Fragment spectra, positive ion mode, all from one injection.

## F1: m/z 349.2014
	349.201[1000] = C20H29O5+ (precursor)
	331.191[763] = C20H27O4+ loss of H2O
	313.180[458] = C20H25O3+ loss of 2 H2O
	285.185[381] = C19H25O2+ loss of CH2O2 + H2O
	109.101[377] = C8H13+
	95.086[375] = C7H11+
	119.086[374] = C9H11+
	331.154[363]
	107.086[361] = C8H11+
	81.070[335] = C6H9+
	145.101[322] = C11H13+
	171.117[307] = C13H15+ loss of C7H14O5
	121.101[307] = C9H13+
	161.096[306] = C11H13O+ loss of C9H16O4
	159.117[299] = C12H15+ loss of C8H14O5
	109.065[296] = C7H9O+
	157.101[295] = C12H13+ loss of C8H16O5
	271.169[283] = C18H23O2+ loss of C2H6O3
	123.080[282] = C8H11O+
	229.123[280] = C15H17O2+ loss of C5H12O3
	93.070[275] = C7H9+
	185.132[265] = C14H17+ loss of C6H12O5
Assignment: C20H29O5+; most likely C20H28O5 as [M+H]+. No structure assigned. Confidence 0.90. Eluted at 460 s.

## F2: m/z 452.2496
	115.076[1000] = C6H11O2+
	129.018[479] = C5H5O4+
	185.081[235] = C9H13O4+
	157.013[159] = C6H5O5+
	101.060[151] = C5H9O2+
	217.035[87] = C8H9O7+
	285.133[84]
	416.280[64]
	139.003[59]
	303.144[55] = C14H23O7+ loss of C6H15NO3
	417.183[45]
	203.091[39]
	398.272[36]
	243.085[32]
	183.065[30]
	211.060[29]
	435.201[27]
	273.097[24]
	109.065[24]
	399.215[21]
	371.184[20]
	389.196[20]
Assignment: C20H38NO10+; most likely C20H34O10 as [M+NH4]+. No structure assigned. Likely class: Carboxylic acids and derivatives. Confidence 0.98. Eluted at 471 s.

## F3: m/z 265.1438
	191.107[1000] = C12H15O2+ loss of C3H6O2
	265.144[251] = C15H21O4+ (precursor)
	247.133[250] = C15H19O3+ loss of H2O
	247.170[210]
	219.138[204] = C14H19O2+ loss of CH2O2
	145.101[183] = C11H13+ loss of C4H8O4
	205.123[163] = C13H17O2+ loss of C2H4O2
	159.117[149] = C12H15+ loss of C3H6O4
	205.159[120]
	119.086[118] = C9H11+ loss of C6H10O4
	233.118[107] = C14H17O3+ loss of CH4O
	109.101[103] = C8H13+ loss of C7H8O4
	107.086[102] = C8H11+ loss of C7H10O4
	187.112[95] = C13H15O+ loss of C2H6O3
	131.086[94] = C10H11+ loss of C5H10O4
	201.128[89] = C14H17O+ loss of CH2O2 + H2O
	229.123[88] = C15H17O2+ loss of 2 H2O
	121.101[88] = C9H13+ loss of C6H8O4
	135.080[88] = C9H11O+ loss of C6H10O3
	163.112[88] = C11H15O+ loss of C4H6O3
	123.081[83] = C8H11O+ loss of C7H10O3
	95.086[82] = C7H11+ loss of C8H10O4
Assignment: Ion formula C15H21O4+; adduct and structure open. Confidence 1.00. Eluted at 468 s.

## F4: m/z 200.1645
	81.070[1000] = C6H9+ loss of C5H13NO2
	95.086[975] = C7H11+ loss of C4H11NO2
	147.117[537] = C11H15+ loss of 2 H2O + NH3
	85.065[486] = C5H9O+ loss of C6H13NO
	165.128[403] = C11H17O+ loss of H2O + NH3
	183.138[210] = C11H19O2+ loss of NH3
	123.117[158] = C9H15+ loss of C2H7NO2
	119.086[145] = C9H11+ loss of C2H11NO2
	105.070[134] = C8H9+ loss of C3H13NO2
	121.101[125] = C9H13+ loss of C2H9NO2
	91.054[99] = C7H7+ loss of C4H15NO2
	137.133[93] = C10H17+ loss of CH5NO2
	99.080[88] = C6H11O+ loss of C5H11NO
	200.165[79] = C11H22NO2+ (precursor)
	97.065[74] = C6H9O+ loss of C5H13NO
	79.054[72] = C6H7+ loss of C5H15NO2
	83.086[66] = C6H11+ loss of C5H11NO2
	107.086[58] = C8H11+ loss of C3H11NO2
	93.070[44] = C7H9+ loss of C4H13NO2
	135.117[27]
	97.101[27]
	123.081[27]
Assignment: Ion formula C11H22NO2+; adduct and structure open. Confidence 0.96. Eluted at 464 s.

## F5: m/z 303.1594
	303.160[1000] = C18H23O4+ (precursor)
	285.149[931] = C18H21O3+ loss of H2O
	247.097[535] = C14H15O4+ loss of C4H8
	225.128[388] = C16H17O+ loss of C2H6O3
	243.138[349] = C16H19O2+ loss of C2H4O2
	147.044[312] = C9H7O2+ loss of C9H16O2
	187.076[299] = C12H11O2+ loss of C6H12O2
	239.107[269] = C16H15O2+ loss of C2H8O2
	285.185[248]
	197.133[235] = C15H17+ loss of C3H6O4
	257.154[231] = C17H21O2+ loss of CH2O2
	81.070[228] = C6H9+
	93.070[227] = C7H9+
	119.086[223] = C9H11+ loss of C9H12O4
	107.086[221] = C8H11+ loss of C10H12O4
	267.138[211] = C18H19O2+ loss of 2 H2O
	115.076[208] = C6H11O2+ loss of C12H12O2
	151.076[202] = C9H11O2+ loss of C9H12O2
	95.086[192] = C7H11+
	183.117[192] = C14H15+ loss of C4H8O4
	149.060[179] = C9H9O2+ loss of C9H14O2
	157.101[173] = C12H13+ loss of C6H10O4
Assignment: Ion formula C18H23O4+; adduct and structure open. Confidence 1.00. Eluted at 463 s.

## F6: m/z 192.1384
	192.138[1000] = C12H18NO+ (precursor)
	119.049[835] = C8H7O+ (*C(=O)c1cccc(C)c1)
	100.076[114] = C5H10NO+ (*C(=O)N(CC)CC)
	91.054[25]
	109.065[17]
	128.019[15]
	105.070[12]
Assignment: C12H17NO, seen as [M+H]+; assigned to DEET, CCN(CC)C(=O)c1cccc(C)c1. Confidence 0.94. Eluted at 460 s.
Ranked candidates for C12H17NO [M+H]+: DEET, CCN(CC)C(=O)c1cccc(C)c1: 0.94; not listed: 0.06

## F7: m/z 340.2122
	273.149[1000] = C17H21O3+ loss of CH9NO2
	305.175[939] = C18H25O4+ loss of H2O + NH3
	255.138[936] = C17H19O2+ loss of CH11NO3
	227.143[909] = C16H19O+ loss of C2H11NO4
	323.186[819] = C18H27O5+ loss of NH3
	259.170[676] = C17H23O2+ loss of CH7NO3
	245.154[587] = C16H21O2+ loss of C2H9NO3
	287.165[523] = C18H23O3+ loss of 2 H2O + NH3
	185.133[428] = C14H17+ loss of C4H13NO5
	199.148[406] = C15H19+ loss of C3H11NO5
	209.133[377] = C16H17+ loss of C2H13NO5
	131.086[330] = C10H11+
	105.070[306] = C8H9+
	177.091[269] = C11H13O2+ loss of C7H17NO3
	145.101[260] = C11H13+ loss of C7H17NO5
	291.160[245] = C17H23O4+ loss of CH7NO
	143.070[225] = C7H11O3+ loss of C11H19NO2
	107.086[215] = C8H11+
	157.101[215] = C12H13+ loss of C6H17NO5
	125.060[211] = C7H9O2+
	81.070[210] = C6H9+
	213.128[208] = C15H17O+ loss of C3H13NO4
Assignment: C18H30NO5+; most likely C18H26O5 as [M+NH4]+. No structure assigned. Confidence 0.99. Eluted at 472 s.

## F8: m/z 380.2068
	363.181[1000] = C20H27O6+ loss of NH3
	345.170[953] = C20H25O5+ loss of H2O + NH3
	115.076[619] = C6H11O2+
	317.175[496] = C19H25O4+ loss of CH5NO2
	327.159[394] = C20H23O4+ loss of 2 H2O + NH3
	299.164[383] = C19H23O3+ loss of CH7NO3
	101.060[314] = C5H9O2+
	218.154[248] = C14H20NO+ loss of C6H10O5
	363.143[244]
	380.210[213] = C20H30NO6+ (precursor)
	271.170[212] = C18H23O2+ loss of C2H7NO4
	345.207[201]
	257.154[188] = C17H21O2+ loss of C3H9NO4
	285.149[187] = C18H21O3+ loss of C2H9NO3
	303.159[172] = C18H23O4+ loss of C2H7NO2
	281.154[159] = C19H21O2+ loss of CH9NO4
	107.086[146] = C8H11+
	95.086[143] = C7H11+
	327.196[136]
	133.101[135] = C10H13+
	119.086[133] = C9H11+
	171.117[123] = C13H15+
Assignment: Ion formula C20H30NO6+; adduct and structure open. Confidence 1.00. Eluted at 463 s.

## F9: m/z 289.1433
	93.070[1000] = C7H9+ loss of C10H12O4
	151.076[803] = C9H11O2+ loss of C8H10O2
	225.128[754] = C16H17O+ loss of CH2O2 + H2O
	243.138[703] = C16H19O2+ loss of CH2O2
	149.060[544] = C9H9O2+ loss of C8H12O2
	105.070[508] = C8H9+ loss of C9H12O4
	289.144[489] = C17H21O4+ (precursor)
	271.133[429] = C17H19O3+ loss of H2O
	197.133[398] = C15H17+ loss of C2H4O4
	121.065[337] = C8H9O+ loss of C9H12O3
	107.086[289] = C8H11+ loss of C9H10O4
	95.086[246] = C7H11+ loss of C10H10O4
	155.086[231] = C12H11+ loss of C5H10O4
	215.143[229] = C15H19O+ loss of C2H2O3
	207.117[206] = C16H15+ loss of CH6O4
	81.070[198] = C6H9+
	271.169[170]
	123.081[169] = C8H11O+ loss of C9H10O3
	227.144[169] = C16H19O+ loss of CH2O3
	91.054[168] = C7H7+ loss of C10H14O4
	143.086[160] = C11H11+ loss of C6H10O4
	157.101[156] = C12H13+ loss of C5H8O4
Assignment: Ion formula C17H21O4+; adduct and structure open. Confidence 1.00. Eluted at 481 s.

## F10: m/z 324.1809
	243.138[1000] = C16H19O2+ loss of CH7NO3
	101.060[434] = C5H9O2+
	215.143[379] = C15H19O+ loss of C2H7NO4
	289.144[152] = C17H21O4+ loss of H2O + NH3
	119.049[143] = C8H7O+
	307.154[129] = C17H23O5+ loss of NH3
	307.191[119]
	197.133[102] = C15H17+ loss of C2H9NO5
	289.180[82]
	225.128[68] = C16H17O+ loss of CH9NO4
	261.149[53] = C16H21O3+ loss of CH5NO2
	271.133[51] = C17H19O3+ loss of 2 H2O + NH3
	271.169[47]
	187.076[44]
	95.086[38]
	247.133[37]
	151.076[36]
	123.081[34]
	141.055[32]
	157.101[32]
	105.070[30]
	245.154[30]
Assignment: C17H26NO5+; most likely C17H22O5 as [M+NH4]+. No structure assigned. Confidence 0.98. Eluted at 471 s.

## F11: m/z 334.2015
	334.203[1000] = C19H28NO4+ (precursor)
	289.144[696] = C17H21O4+ loss of C2H7N
	243.139[450] = C16H19O2+ loss of C3H9NO2
	316.193[268]
	271.133[226] = C17H19O3+ loss of C2H9NO
	299.165[179] = C19H23O3+ loss of H2O + NH3
	317.175[176] = C19H25O4+ loss of NH3
	225.128[149] = C16H17O+ loss of C3H11NO3
	107.086[121] = C8H11+
	95.086[120] = C7H11+
	151.075[114] = C9H11O2+ loss of C10H17NO2
	93.070[110] = C7H9+
	299.062[106]
	215.144[105] = C15H19O+ loss of C4H9NO3
	105.070[101] = C8H9+
	317.139[97]
	123.081[96] = C8H11O+
	121.065[89] = C8H9O+
	149.060[89] = C9H9O2+ loss of C10H19NO2
	81.070[88] = C6H9+
	316.158[83]
	261.149[82] = C16H21O3+ loss of C3H7NO
Assignment: Ion formula C19H28NO4+; adduct and structure open. Confidence 0.99. Eluted at 467 s.

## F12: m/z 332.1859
	332.187[1000] = C19H26NO4+ (precursor)
	287.128[145] = C17H19O4+ loss of C2H7N
	297.173[102] = C19H23NO2+•
	241.124[99]
	223.112[90] = C16H15O+ loss of C3H11NO3
	314.179[89]
	269.118[87] = C17H17O3+ loss of C2H9NO
	123.081[81] = C8H11O+
	265.144[81] = C15H21O4+ loss of C4H5N
	106.086[68] = C4H12NO2+
	107.086[67] = C8H11+
	81.070[66] = C6H9+
	147.044[64] = C9H7O2+ loss of C10H19NO2
	95.086[62] = C7H11+
	109.101[57] = C8H13+
	149.060[56] = C9H9O2+ loss of C10H17NO2
	283.154[54]
	153.091[54] = C9H13O2+ loss of C10H13NO2
	95.049[51] = C6H7O+
	119.086[51] = C9H11+
	141.091[49] = C8H13O2+ loss of C11H13NO2
	125.096[49] = C8H13O+
Assignment: Ion formula C19H26NO4+; adduct and structure open. Confidence 1.00. Eluted at 461 s.

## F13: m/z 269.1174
	223.112[1000] = C16H15O+ loss of CH2O2
	147.044[609] = C9H7O2+ loss of C8H10O
	208.089[265] = C15H12O+•
	269.116[185] = C17H17O3+ (precursor)
	125.096[157]
	149.060[127] = C9H9O2+ loss of C8H8O
	207.138[108]
	195.117[102] = C15H15+ loss of C2H2O3
	251.164[100]
	100.076[92]
	107.086[79] = C8H11+ loss of C9H6O3
	241.123[77] = C16H17O2+ loss of CO
	219.138[75]
	173.060[72] = C11H9O2+ loss of C6H8O
	251.106[70]
	197.096[70] = C14H13O+ loss of C3H4O2
	81.070[68] = C6H9+ loss of C11H8O3
	95.086[61] = C7H11+ loss of C10H6O3
	233.154[61]
	109.065[60] = C7H9O+ loss of C10H8O2
	197.133[60] = C15H17+ loss of C2O3
	149.096[60] = C10H13O+ loss of C7H4O2
Assignment: Ion formula C17H17O3+; adduct and structure open. Confidence 1.00. Eluted at 464 s.

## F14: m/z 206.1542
	105.070[1000] = C8H9+ loss of C5H11NO
	122.097[768] = C8H12N+ loss of C5H8O
	206.154[346] = C13H20NO+ (precursor)
	85.065[42] = C5H9O+ loss of C8H11N
	102.091[21]
	79.054[13]
	103.054[11]
	87.044[11]
Assignment: C13H20NO+; most likely C13H19NO as [M+H]+. No structure assigned. Likely class: Fatty Acyls. Confidence 1.00. Eluted at 470 s.
Ranked candidates for C13H19NO [M+H]+: N-(2-phenylethyl)pentanamide, CCCCC(=O)NCCc1ccccc1: 0.19; 3-methyl-n-(2-phenylethyl)butanamide, CC(C)CC(=O)NCCc1ccccc1: 0.19; 2-Methylbutyric acid 2-phenylethylamide, CCC(C)C(=O)NCCc1ccccc1: 0.03; not listed: 0.59

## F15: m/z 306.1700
	289.144[1000] = C17H21O4+ loss of NH3
	243.138[631] = C16H19O2+ loss of CH5NO2
	271.133[467] = C17H19O3+ loss of H2O + NH3
	225.128[458] = C16H17O+ loss of CH7NO3
	151.075[429] = C9H11O2+ loss of C8H13NO2
	93.070[340] = C7H9+
	105.070[179] = C8H9+
	197.133[137] = C15H17+ loss of C2H7NO4
	207.117[130] = C16H15+ loss of CH9NO4
	149.060[121] = C9H9O2+ loss of C8H15NO2
	121.065[100] = C8H9O+ loss of C9H15NO3
	107.086[94] = C8H11+ loss of C9H13NO4
	81.070[67] = C6H9+
	215.143[66] = C15H19O+ loss of C2H5NO3
	147.044[64] = C9H7O2+ loss of C8H17NO2
	199.148[61] = C15H19+ loss of C2H5NO4
	133.065[57] = C9H9O+ loss of C8H15NO3
	143.086[57] = C11H11+ loss of C6H13NO4
	306.171[55] = C17H24NO4+ (precursor)
	155.086[53] = C12H11+ loss of C5H13NO4
	179.070[50] = C10H11O3+ loss of C7H13NO
	95.086[48] = C7H11+
Assignment: C17H24NO4+; most likely C17H20O4 as [M+NH4]+. No structure assigned. Confidence 0.99. Eluted at 480 s.

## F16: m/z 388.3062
	85.029[1000] = C4H5O2+
	388.306[705] = C21H42NO5+ (precursor)
	311.222[115] = C18H31O4+ loss of C3H11NO
	209.190[42] = C14H25O+ loss of C7H17NO4
	195.102[38]
	191.180[34]
	121.101[32]
	144.102[32]
	109.101[30]
	95.086[29]
	135.117[28]
	81.070[24]
	321.170[23]
	109.065[19]
	107.086[17]
	93.070[16]
	111.080[13]
	105.070[12]
	83.086[11]
	125.096[11]
	139.112[11]
	123.081[11]
Assignment: CAR 14:0;O, C21H41NO5, [M+H]+; acylcarnitine by its class-specific fragments. Only the carbons, unsaturation and extra oxygens of the chain are known. Eluted at 465 s.

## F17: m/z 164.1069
	164.107[1000] = C10H14NO+ (precursor)
	119.049[703] = C8H7O+ loss of C2H7N
	93.070[103] = C7H9+ loss of C3H5NO
	91.054[30] = C7H7+ loss of C3H7NO
	106.037[23]
	109.065[21]
	105.070[15]
	105.033[12]
	136.076[11]
	119.086[9]
	146.070[8]
	118.073[8]
	122.059[8]
Assignment: Ion formula C10H14NO+; adduct and structure open. Confidence 1.00. Eluted at 477 s.

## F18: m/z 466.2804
	448.270[1000] = C25H38NO6+ loss of H2O
	466.281[728] = C25H40NO7+ (precursor)
	102.055[174] = C4H8NO2+
	234.149[113] = C14H20NO2+
	84.045[103] = C4H6NO+
	431.204[89]
	124.076[88] = C7H10NO+
	142.087[85] = C7H12NO2+
	385.201[61] = C23H29O5+ loss of C2H11NO2
	222.150[59] = C13H20NO2+
	125.060[51] = C7H9O2+
	449.225[50]
	119.086[48] = C9H11+
	133.101[43] = C10H13+
	413.191[43]
	403.218[42]
	85.065[41] = C5H9O+
	81.070[40] = C6H9+
	159.117[39]
	157.102[37]
	107.086[35]
	95.049[35]
Assignment: Ion formula C25H40NO7+; adduct and structure open. Confidence 1.00. Eluted at 460 s.

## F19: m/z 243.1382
	119.049[1000] = C8H7O+ loss of C8H12O
	243.139[915] = C16H19O2+ (precursor)
	93.070[866] = C7H9+ loss of C9H10O2
	197.133[828] = C15H17+ loss of CH2O2
	161.133[784] = C12H17+ loss of C4H2O2
	95.086[710] = C7H11+ loss of C9H8O2
	105.070[683] = C8H9+ loss of C8H10O2
	225.128[677] = C16H17O+ loss of H2O
	81.070[650] = C6H9+ loss of C10H10O2
	215.143[590] = C15H19O+ loss of CO
	169.123[587]
	123.081[526] = C8H11O+ loss of C8H8O
	107.086[516] = C8H11+ loss of C8H8O2
	179.143[515]
	225.150[504]
	207.139[447]
	133.101[446] = C10H13+ loss of C6H6O2
	155.086[442] = C12H11+ loss of C4H8O2
	109.101[416] = C8H13+ loss of C8H6O2
	193.123[407] = C12H17O2+ loss of C4H2
	137.133[399]
	165.128[379]
Assignment: Ion formula C16H19O2+; adduct and structure open. Confidence 0.99. Eluted at 471 s.

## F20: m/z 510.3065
	192.138[1000] = C12H18NO+
	119.049[266] = C8H7O+
	95.086[124] = C7H11+
	121.101[113] = C9H13+
	107.086[103] = C8H11+
	475.236[85]
	159.117[78] = C12H15+
	109.102[73] = C8H13+
	119.086[72] = C9H11+
	93.070[72] = C7H9+
	131.086[69] = C10H11+
	145.102[69] = C11H13+
	109.065[68] = C7H9O+
	105.070[67] = C8H9+
	81.070[66] = C6H9+
	115.076[65] = C6H11O2+
	457.223[64]
	191.107[61] = C12H15O2+
	165.092[61] = C10H13O2+
	135.080[60] = C9H11O+
	133.102[59] = C10H13+
	177.091[59] = C11H13O2+
Assignment: Ion formula C27H44NO8+; adduct and structure open. Confidence 0.99. Eluted at 476 s.

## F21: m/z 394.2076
	87.044[1000] = C4H7O2+
	155.070[980] = C8H11O3+
	119.070[627] = C5H11O3+
	101.060[583] = C5H9O2+
	205.107[423] = C9H17O5+ loss of C8H15NO4
	359.187[397]
	173.081[381] = C8H13O4+
	377.198[333]
	331.192[234]
	259.117[208] = C12H19O6+ loss of C5H13NO3
	377.159[205]
	313.181[192]
	291.144[190] = C13H23O7+ loss of C4H9NO2
	341.177[188]
	187.097[175] = C9H15O4+
	191.092[137] = C8H15O5+
	359.149[133]
	331.155[124]
	299.165[98]
	100.112[90]
	107.086[88] = C8H11+
	313.144[81]
Assignment: C17H32NO9+; most likely C17H28O9 as [M+NH4]+. No structure assigned. Confidence 0.98. Eluted at 458 s.

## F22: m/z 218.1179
	186.092[1000] = C12H12NO+ loss of CH4O
	146.060[891] = C9H8NO+ loss of C4H8O
	218.118[392] = C13H16NO2+ (precursor)
	158.097[373] = C11H12N+ loss of C2H4O2
	125.060[158] = C7H9O2+ loss of C6H7N
	200.107[122] = C13H14NO+ loss of H2O
	168.081[71] = C12H10N+ loss of CH6O2
	97.065[62] = C6H9O+ loss of C7H7NO
	143.073[49]
	144.080[26]
	104.050[23]
	190.122[17]
	185.084[13]
	158.061[13]
	118.065[12]
	128.050[10]
Assignment: C13H16NO2+; most likely C13H15NO2 as [M+H]+. No structure assigned. Confidence 0.77. Eluted at 469 s.

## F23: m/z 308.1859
	291.159[1000] = C17H23O4+ loss of NH3
	273.149[946] = C17H21O3+ loss of H2O + NH3
	245.154[436] = C16H21O2+ loss of CH5NO2
	153.091[356] = C9H13O2+ loss of C8H13NO2
	227.143[356] = C16H19O+ loss of CH7NO3
	151.075[179] = C9H11O2+ loss of C8H15NO2
	308.186[133] = C17H26NO4+ (precursor)
	217.159[108] = C15H21O+ loss of C2H5NO3
	93.070[104] = C7H9+
	171.081[76]
	255.138[75] = C17H19O2+ loss of 2 H2O + NH3
	199.148[66] = C15H19+ loss of C2H7NO4
	107.086[49] = C8H11+
	173.096[33]
	201.164[33]
	135.080[33]
	123.080[30]
	229.159[30]
	209.133[28]
	101.060[25]
	177.091[24]
	165.091[21]
Assignment: C17H26NO4+; most likely C17H22O4 as [M+NH4]+. No structure assigned. Confidence 0.99. Eluted at 461 s.

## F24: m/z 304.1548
	287.128[1000] = C17H19O4+ loss of NH3
	223.112[961] = C16H15O+ loss of CH7NO3
	269.117[782] = C17H17O3+ loss of H2O + NH3
	147.044[595] = C9H7O2+ loss of C8H15NO2
	241.123[495] = C16H17O2+ loss of CH5NO2
	197.133[132] = C15H17+ loss of C2H5NO4
	149.060[124] = C9H9O2+ loss of C8H13NO2
	304.156[72] = C17H22NO4+ (precursor)
	251.107[65] = C17H15O2+ loss of 2 H2O + NH3
	225.128[60] = C16H17O+ loss of CH5NO3
	208.088[53]
	197.096[47] = C14H13O+ loss of C3H9NO3
	173.060[46] = C11H9O2+ loss of C6H13NO2
	195.117[38]
	207.117[29]
	161.060[18]
	81.070[13]
	213.128[12]
	155.085[12]
	135.080[12]
	105.070[11]
Assignment: C17H22NO4+; most likely C17H18O4 as [M+NH4]+. No structure assigned. Confidence 0.96. Eluted at 467 s.

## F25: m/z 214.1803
	214.180[1000] = C12H24NO2+ (precursor)
	81.070[443] = C6H9+ loss of C6H15NO2
	147.117[337] = C11H15+ loss of CH9NO2
	182.154[209] = C11H20NO+ loss of CH4O
	95.086[178] = C7H11+ loss of C5H13NO2
	119.086[173] = C9H11+ loss of C3H13NO2
	105.070[150] = C8H9+ loss of C4H15NO2
	197.154[148] = C12H21O2+ loss of NH3
	165.128[145] = C11H17O+ loss of CH7NO
	91.054[135] = C7H7+ loss of C5H17NO2
	121.101[125] = C9H13+ loss of C3H11NO2
	123.117[102] = C9H15+ loss of C3H9NO2
	164.143[79] = C11H18N+ loss of CH6O2
	79.055[69] = C6H7+ loss of C6H17NO2
	93.070[62] = C7H9+ loss of C5H15NO2
	107.086[58] = C8H11+ loss of C4H13NO2
	97.065[53] = C6H9O+ loss of C6H15NO
	99.080[47] = C6H11O+ loss of C6H13NO
	83.086[46] = C6H11+ loss of C6H13NO2
	137.133[45] = C10H17+ loss of C2H7NO2
	172.076[42]
	135.117[41] = C10H15+ loss of C2H9NO2
Assignment: Ion formula C12H24NO2+; adduct and structure open. Confidence 1.00. Eluted at 465 s.

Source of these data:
Source given for the study: environmental samples
MS platform: Q Exactive
Study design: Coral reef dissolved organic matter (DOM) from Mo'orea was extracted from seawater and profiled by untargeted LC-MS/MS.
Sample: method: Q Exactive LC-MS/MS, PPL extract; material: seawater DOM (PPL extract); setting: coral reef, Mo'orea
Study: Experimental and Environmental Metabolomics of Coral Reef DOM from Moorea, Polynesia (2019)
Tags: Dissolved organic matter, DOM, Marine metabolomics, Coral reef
